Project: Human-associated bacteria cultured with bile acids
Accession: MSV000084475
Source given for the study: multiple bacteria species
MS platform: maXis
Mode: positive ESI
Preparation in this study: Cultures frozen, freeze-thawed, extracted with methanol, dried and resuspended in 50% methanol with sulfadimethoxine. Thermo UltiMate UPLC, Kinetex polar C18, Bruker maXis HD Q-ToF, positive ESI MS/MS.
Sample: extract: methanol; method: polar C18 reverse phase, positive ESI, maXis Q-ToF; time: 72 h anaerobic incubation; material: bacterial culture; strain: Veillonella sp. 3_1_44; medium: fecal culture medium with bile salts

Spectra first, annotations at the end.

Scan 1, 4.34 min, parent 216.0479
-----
* 128.0617 : 116 "C10H8+•"
* 155.0713 : 40
* 161.0430 : 77
* 171.0270 : 103 "C11H7S+ loss of CH3NO"
* 173.0298 : 37
* 188.0517 : 60 "C11H10NS+ loss of CO"
* 198.0381 : 136 "C12H8NS+ loss of H2O"
* 201.0247 : 533 "C11H7NOS+•"
* 203.0209 : 58
* 216.0481 : 1000 "precursor"
-----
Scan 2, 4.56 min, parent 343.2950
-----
* 85.1045 : 116
* 86.0942 : 87
* 92.9200 : 114
* 99.1177 : 97 "C7H15+"
* 124.1202 : 93
* 183.1748 : 114 "C12H23O+"
* 240.2322 : 1000 "C15H30NO+"
* 241.2362 : 240
* 269.1165 : 110
* 296.9497 : 121
-----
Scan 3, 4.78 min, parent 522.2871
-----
* 148.0046 : 1000 "C2H7NNaO3S+"
* 149.9955 : 62
* 225.1627 : 72
* 361.2531 : 188 "C21H38NaOS+"
* 379.2629 : 75
* 397.2698 : 294 "C24H38NaO3+"
* 398.2699 : 109
* 486.2634 : 688
* 487.2704 : 194
* 488.2659 : 94
-----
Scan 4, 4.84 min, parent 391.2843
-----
* 107.0860 : 214 "C8H11+"
* 119.0863 : 255 "C9H11+"
* 145.1012 : 159 "C11H13+"
* 147.1162 : 193 "C11H15+"
* 159.1188 : 155
* 161.1324 : 184 "C12H17+"
* 213.1644 : 249 "C16H21+"
* 245.1543 : 186 "C16H21O2+"
* 355.2619 : 1000 "C24H35O2+ loss of 2 H2O"
* 356.2682 : 327
-----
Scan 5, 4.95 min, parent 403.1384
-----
* 181.0562 : 99
* 212.1115 : 102
* 342.1099 : 115 "C19H18O6+•"
* 355.0806 : 234 "C19H15O7+ loss of C2H8O"
* 358.0672 : 120
* 373.0916 : 1000 "C19H17O8+ loss of C2H6"
* 374.0922 : 120
* 375.0954 : 202
* 388.1150 : 140 "C20H20O8+•"
* 403.1361 : 234 "precursor"
-----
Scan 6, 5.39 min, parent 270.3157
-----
* 85.1013 : 14 "C6H13+"
* 102.1267 : 54 "C6H16N+"
* 184.2068 : 43 "C12H26N+ loss of C6H14"
* 186.2220 : 333 "C12H28N+ loss of C6H12"
* 187.2238 : 37
* 270.3151 : 1000 "precursor"
-----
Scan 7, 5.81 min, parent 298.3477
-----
* 84.9588 : 30
* 85.0982 : 30
* 102.1306 : 65
* 151.0085 : 32
* 175.8963 : 35
* 186.2226 : 453 "C12H28N+"
* 187.2248 : 49
* 214.2503 : 49
* 215.9057 : 30
* 298.3483 : 1000 "precursor"
-----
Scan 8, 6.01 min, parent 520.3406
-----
* 104.1073 : 480 "C5H14NO+"
* 125.0004 : 105 "C2H6O4P+"
* 184.0727 : 1000 "C5H15NO4P+"
* 211.1423 : 88
* 413.2393 : 101
* 431.2433 : 412 "C21H38NO6P+•"
* 437.2550 : 119
* 449.2570 : 447
* 467.2633 : 227
* 477.2516 : 151
-----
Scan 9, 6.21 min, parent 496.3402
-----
* 90.9780 : 62
* 104.1076 : 400 "C5H14NO+"
* 109.1053 : 51
* 124.9970 : 63
* 128.9533 : 121
* 158.9634 : 79
* 166.0615 : 59
* 184.0734 : 1000 "C5H15NO4P+"
* 258.1041 : 44
* 313.2756 : 72
-----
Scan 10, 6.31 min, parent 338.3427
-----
* 83.0852 : 1000 "C6H11+"
* 85.1011 : 411 "C6H13+"
* 97.1004 : 412 "C7H13+"
* 100.0744 : 229
* 111.0813 : 309 "C7H11O+"
* 121.1008 : 261 "C9H13+"
* 125.0986 : 282
* 135.1168 : 246 "C10H15+"
* 149.1317 : 322 "C11H17+"
* 338.3436 : 250 "precursor"
-----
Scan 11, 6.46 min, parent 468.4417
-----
* 84.0845 : 167
* 85.0655 : 357 "C5H9O+"
* 102.0916 : 107 "C5H12NO+"
* 128.9529 : 179
* 184.8912 : 221
* 311.2630 : 107
* 311.2957 : 693 "C20H39O2+"
* 328.7272 : 148
* 368.3530 : 1000 "C23H46NO2+"
* 468.4471 : 262
-----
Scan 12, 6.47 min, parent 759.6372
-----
* 86.0967 : 82 "C5H12N+"
* 184.0737 : 1000 "C5H15NO4P+"
* 185.0809 : 118
* 226.9496 : 111
* 352.9133 : 113
* 419.1859 : 121
* 421.2314 : 69
* 551.4932 : 87
* 680.9832 : 48
* 697.4904 : 51
-----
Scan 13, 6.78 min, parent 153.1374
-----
* 96.0816 : 145 "C6H10N+ loss of C3H7N"
* 98.0882 : 33
* 105.0680 : 16
* 111.0893 : 18
* 125.1050 : 62
* 138.1152 : 16
* 144.0864 : 20
* 153.1393 : 1000 "precursor"
-----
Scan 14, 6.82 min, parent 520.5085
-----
* 95.0704 : 77
* 158.9636 : 89
* 250.8900 : 143
* 252.2682 : 259 "C17H34N+"
* 252.8784 : 95
* 264.2675 : 1000 "C18H34N+"
* 265.2718 : 276
* 282.2793 : 311 "C18H36NO+"
* 333.0900 : 63
* 517.3730 : 193
-----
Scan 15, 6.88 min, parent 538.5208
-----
* 200.9512 : 72
* 252.2688 : 118 "C17H34N+"
* 256.2637 : 100 "C16H34NO+"
* 264.2691 : 1000 "C18H34N+"
* 265.2718 : 174
* 282.2787 : 122 "C18H36NO+"
* 311.2932 : 58 "C20H39O2+"
-----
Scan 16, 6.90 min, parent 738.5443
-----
* 90.9762 : 147
* 158.9610 : 215
* 184.0748 : 623 "C12H10NO+"
* 185.0741 : 164
* 226.9481 : 308
* 264.9282 : 144
* 485.3247 : 127 "C26H48NO5P+•"
* 691.5210 : 166
* 736.4903 : 184
* 738.5485 : 1000 "precursor"
-----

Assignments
1 (216.0479): C12H10NOS+; most likely C12H9NOS as [M+H]+. No structure assigned.
2 (343.2950): The ion is C19H39N2O3+.
3 (522.2871): C26H45NO6S, [M+Na]+: Taurodeoxycholic acid or an isomer (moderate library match). C1C2C(CCC3CC(O)CCC32C)C2CCC(C(C)CCC(=O)NCCS(=O)(=O)O)C2(C)C1O Alternative with the same formula: Taurochenodeoxycholic acid (CC(CCC(=O)NCCS(=O)(=O)O)C1CCC2C3C(O)CC4CC(O)CCC4(C)C3CCC12C).
4 (391.2843): Level 2: cholic acid | C24H40O5 | [M+H-H2O]+ | C1(O)CC2CC(O)CCC2(C)C2CC(O)C3(C)C(C(C)CCC(=O)O)CCC3C12 Regioisomers cannot be ruled out by MS2. Class: Lipids and lipid-like molecules > Steroids and steroid derivatives.
5 (403.1384): C21H23O8+; most likely C21H22O8 as [M+H]+. No structure assigned. Likely class: Flavonoids.
Candidates for C21H22O8 [M+H]+, with the chance of each: Hexamethylquercetagetin, COc1ccc(-c2oc3cc(OC)c(OC)c(OC)c3c(=O)c2OC)cc1OC (0.07); COc1ccc(OC)c(-c2cc(=O)c3c(OC)c(OC)c(OC)c(OC)c3o2)c1 (0.04); Nobiletin, COc1ccc(-c2cc(=O)c3c(OC)c(OC)c(OC)c(OC)c3o2)cc1OC (0.03); something else (0.86)
6 (270.3157): The ion is C18H40N+. Likely class: Organonitrogen compounds.
7 (298.3477): Best ion formula, uncertain: C20H44N+.
8 (520.3406): Level 3: LPC 18:2 | C26H50NO7P | [M+H]+.
9 (496.3402): Fragments are those of a lysophosphatidylcholine. Mass fits LPC 16:0, C24H50NO7P, as [M+H]+.
10 (338.3427): The ion is C22H44NO+.
11 (468.4417): The ion is C29H58NO3+.
12 (759.6372): Fragments are those of a sphingomyelin. Mass fits SM 38:1;O2, C43H87N2O6P, as [M+H]+. Only the total of carbons and double bonds is known.
13 (153.1374): The ion is C9H17N2+.
14 (520.5085): [M+H-H2O]+ of Cer 18:1;O2/16:0, C34H67NO3 (rule-based lipid annotation).
15 (538.5208): Fragments are those of a ceramide. Mass fits Cer 18:1;O2/16:0, C34H67NO3, as [M+H]+.
16 (738.5443): ether phosphatidylcholine; PC O-34:5; C42H76NO7P; [M+H]+.
